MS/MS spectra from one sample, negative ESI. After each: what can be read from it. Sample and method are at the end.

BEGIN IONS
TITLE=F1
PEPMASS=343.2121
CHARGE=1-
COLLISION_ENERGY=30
59.014 100 C2H3O2-
87.009 39 C3H3O3-
97.886 25
114.847 27
193.869 22
END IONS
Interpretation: The ion is C18H31O6-. (p = 0.93). Elutes at 11.2 min.

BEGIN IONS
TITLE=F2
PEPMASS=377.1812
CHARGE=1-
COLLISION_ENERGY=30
59.014 100 C2H3O2-
73.030 51 C3H5O2-
157.024 47
252.318 44
END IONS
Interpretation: The ion is C17H29O9-. (p = 0.92). Elutes at 11.2 min.

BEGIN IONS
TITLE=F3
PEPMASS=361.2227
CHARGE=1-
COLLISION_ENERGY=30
59.014 100 C2H3O2-
73.029 28 C3H5O2-
87.009 17 C3H3O3-
97.066 24 C6H9O-
204.940 17
236.841 15
END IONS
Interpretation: The ion is C18H33O7-. (p = 0.98). Elutes at 11.2 min.

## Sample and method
Organism or sample type: Caenorhabditis elegans
Mass spectrometer: Thermo Orbitrap ID-X Tribrid
Preparation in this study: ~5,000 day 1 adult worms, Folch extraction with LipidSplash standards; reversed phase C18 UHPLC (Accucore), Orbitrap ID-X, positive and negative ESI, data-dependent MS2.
This injection: time: day 1 adult; method: negative mode lipidomics, C18; medium: NGM plates with OP50, 51 mM NaCl; genotype: osm-8(dr170) mutant; material: whole worms (day 1 adults)
Study: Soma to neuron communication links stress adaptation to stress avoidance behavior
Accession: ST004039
